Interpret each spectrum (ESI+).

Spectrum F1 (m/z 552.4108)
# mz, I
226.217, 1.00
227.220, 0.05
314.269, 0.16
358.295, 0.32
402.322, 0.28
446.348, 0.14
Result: Best formula C28H57NO9 as [M+H]+; not identified further. tR 4.0 min.
Peak assignments: 226.217 = C14H28NO+; 314.269 = C18H36NO3+; 358.295 = C20H40NO4+; 402.322 = C22H44NO5+; 446.348 = C24H48NO6+

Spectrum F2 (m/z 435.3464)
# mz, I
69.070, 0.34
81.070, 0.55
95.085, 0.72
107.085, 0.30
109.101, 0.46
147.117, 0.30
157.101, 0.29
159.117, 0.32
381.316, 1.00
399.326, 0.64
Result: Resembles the [M+H]+ spectrum of cholestan-6-oxo-3,5-diol (LMST01010126) (CC(C)CCCC(C)C1CCC2C3CC(=O)C4(O)CC(O)CCC4(C)C3CCC12C, m/z 419.3520); the precursor differs by +O. (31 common, 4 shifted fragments) Likely C27H46O4, observed as [M+H]+. Likely change: an extra oxygen (hydroxylated or oxidized form). The scaffold is a hypothesis. tR 4.1 min.
Peak assignments: 69.070 = C5H9+; 81.070 = C6H9+; 95.085 = C7H11+; 107.085 = C8H11+; 109.101 = C8H13+; 147.117 = C11H15+; 157.101 = C12H13+; 159.117 = C12H15+; 381.316 = C27H41O+ (3 H2O lost); 399.326 = C27H43O2+ (2 H2O lost)

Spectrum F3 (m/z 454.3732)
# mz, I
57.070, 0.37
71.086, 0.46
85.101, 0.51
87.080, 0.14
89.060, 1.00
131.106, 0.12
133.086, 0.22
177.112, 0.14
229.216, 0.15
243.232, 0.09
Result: Likely formula C23H48O7 ([M+NH4]+, ion C23H52NO7+). Class: Organooxygen compounds. tR 4.6 min.
Structure candidates for C23H48O7 [M+NH4]+, most likely first: CCCCCCCCCOCC(C)OCC(C)OCCOCCOCCOCCO (in silico) 0.17; CCCCCCCCCCCOCCOCCOCCOCCOCCOCCO 0.03; other 0.80
Peak assignments: 57.070 = C4H9+; 71.086 = C5H11+; 85.101 = C6H13+; 87.080 = C5H11O+; 89.060 = C4H9O2+; 131.106 = C7H15O2+; 133.086 = C6H13O3+; 177.112 = C8H17O4+; 229.216 = C14H29O2+; 243.232 = C15H31O2+

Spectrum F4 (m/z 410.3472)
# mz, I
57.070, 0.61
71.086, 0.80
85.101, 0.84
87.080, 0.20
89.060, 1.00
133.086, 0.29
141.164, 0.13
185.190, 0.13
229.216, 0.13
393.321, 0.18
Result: Likely formula C21H44O6 ([M+NH4]+, ion C21H48NO6+). Class: Organooxygen compounds. tR 4.6 min.
Structure candidates for C21H44O6 [M+NH4]+, most likely first: CCCCCCCCCCOCCCOCCOCCOCCOCCO (in silico) 0.06; CCCCCCCCCCOCC(C)OCCOCCOCCOCCO (in silico) 0.05; other 0.89
Peak assignments: 57.070 = C4H9+; 71.086 = C5H11+; 85.101 = C6H13+; 87.080 = C5H11O+; 141.164 = C10H21+; 185.190 = C12H25O+; 393.321 = C21H45O6+ (NH3 lost)

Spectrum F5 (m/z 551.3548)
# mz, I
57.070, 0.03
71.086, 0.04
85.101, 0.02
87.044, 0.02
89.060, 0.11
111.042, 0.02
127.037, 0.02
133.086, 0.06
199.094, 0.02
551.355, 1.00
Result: Likely formula C29H52O8 ([M+Na]+, ion C29H52NaO8+). tR 4.8 min.
Structure candidates for C29H52O8 [M+Na]+, most likely first: CCCCCCC(C)(C)c1ccc(OCCOCCOCCOCCOCCOCCOCCO)cc1 0.36; CCCCCCCCCc1ccc(OCCOCCOCCOCCOCCOCCOCCO)cc1 0.05; other 0.59
Peak assignments: 57.070 = C4H9+; 71.086 = C5H11+; 85.101 = C6H13+; 87.044 = C4H7O2+; 111.042 = C4H8NaO2+; 127.037 = C4H8NaO3+; 199.094 = C8H16NaO4+; 551.355 = precursor

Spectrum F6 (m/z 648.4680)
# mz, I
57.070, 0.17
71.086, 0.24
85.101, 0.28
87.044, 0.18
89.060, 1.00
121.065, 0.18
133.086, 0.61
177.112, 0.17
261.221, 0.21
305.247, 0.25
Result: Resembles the [M+NH4]+ spectrum of Nonoxynol-9 (CCCCCCCCCc1ccc(OCCOCCOCCOCCOCCOCCOCCOCCOCCO)cc1, m/z 634.4525); the precursor differs by +CH2. (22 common, 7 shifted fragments) That gives C34H62O10 ([M+NH4]+). Probably one more CH2 (methylated form or homolog); the site is not known. The scaffold is a hypothesis. tR 4.9 min.
Peak assignments: 57.070 = C4H9+; 71.086 = C5H11+; 85.101 = C6H13+; 87.044 = C4H7O2+; 121.065 = C8H9O+; 261.221 = C18H29O+; 305.247 = C20H33O2+

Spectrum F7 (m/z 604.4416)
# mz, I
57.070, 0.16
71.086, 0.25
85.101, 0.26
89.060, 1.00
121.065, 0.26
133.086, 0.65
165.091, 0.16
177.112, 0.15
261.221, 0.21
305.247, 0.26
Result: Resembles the [M+NH4]+ spectrum of Nonoxynol-9 (CCCCCCCCCc1ccc(OCCOCCOCCOCCOCCOCCOCCOCCOCCO)cc1, m/z 634.4525); the precursor differs by -CH2O. (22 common, 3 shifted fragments) Likely C32H58O9, observed as [M+NH4]+. Treat the relationship as a lead only. tR 4.9 min.
Peak assignments: 57.070 = C4H9+; 71.086 = C5H11+; 85.101 = C6H13+; 121.065 = C8H9O+; 165.091 = C10H13O2+; 261.221 = C18H29O+; 305.247 = C20H33O2+

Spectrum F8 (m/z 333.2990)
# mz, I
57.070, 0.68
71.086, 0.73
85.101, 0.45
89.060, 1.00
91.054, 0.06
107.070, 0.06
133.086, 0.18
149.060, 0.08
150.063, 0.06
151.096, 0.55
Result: Composition C19H41O4+; not identified further. Class: Organooxygen compounds. tR 5.0 min.
Peak assignments: 57.070 = C4H9+; 71.086 = C5H11+; 85.101 = C6H13+; 91.054 = C7H7+; 107.070 = C4H11O3+; 151.096 = C6H15O4+

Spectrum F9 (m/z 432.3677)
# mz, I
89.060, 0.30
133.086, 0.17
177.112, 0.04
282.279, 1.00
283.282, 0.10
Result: Tentative composition C24H50NO5+. tR 5.0 min.
Peak assignments: 282.279 = C18H36NO+

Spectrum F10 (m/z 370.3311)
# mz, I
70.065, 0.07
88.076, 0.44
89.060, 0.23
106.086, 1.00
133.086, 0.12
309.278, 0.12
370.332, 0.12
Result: Level 3: C22H43NO3 | [M+H]+ | FA 18:1 amide of diethanolamine or isomer. The chain is known only by its carbons and double bonds. Belongs to N-acyl amide. tR 5.1 min.
Peak assignments: 70.065 = C4H8N+; 88.076 = C4H10NO+; 106.086 = C4H12NO2+; 309.278 = C20H37O2+ (C2H7NO lost); 370.332 = precursor

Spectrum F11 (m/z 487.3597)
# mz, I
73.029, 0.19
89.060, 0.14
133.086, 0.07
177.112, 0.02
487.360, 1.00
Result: Likely formula C25H52O7 ([M+Na]+, ion C25H52NaO7+). Class: Organooxygen compounds. This ion alone may not settle the call. tR 5.1 min.
Peak assignments: 73.029 = C3H5O2+; 487.360 = precursor

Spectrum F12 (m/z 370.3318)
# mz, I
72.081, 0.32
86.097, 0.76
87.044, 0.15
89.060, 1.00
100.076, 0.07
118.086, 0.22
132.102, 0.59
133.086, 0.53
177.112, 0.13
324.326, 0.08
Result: C22H43NO3, [M+H]+: Leu-C16:0 or an isomer (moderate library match). C(CCCCCCCCCCCC)CCC(=O)NC(CC(C)C)C(=O)O Chain isomers are possible. tR 5.6 min.
Peak assignments: 72.081 = C4H10N+; 86.097 = C5H12N+; 118.086 = C5H12NO2+; 132.102 = C6H14NO2+; 324.326 = C21H42NO+ (CH2O2 lost)

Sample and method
Source given for the study: environmental samples
Acquired on: Q Exactive
Preparation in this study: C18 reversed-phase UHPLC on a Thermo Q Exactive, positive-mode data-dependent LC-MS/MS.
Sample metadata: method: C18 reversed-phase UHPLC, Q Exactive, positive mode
Dataset: EMP 500 Metabolomics
Accession: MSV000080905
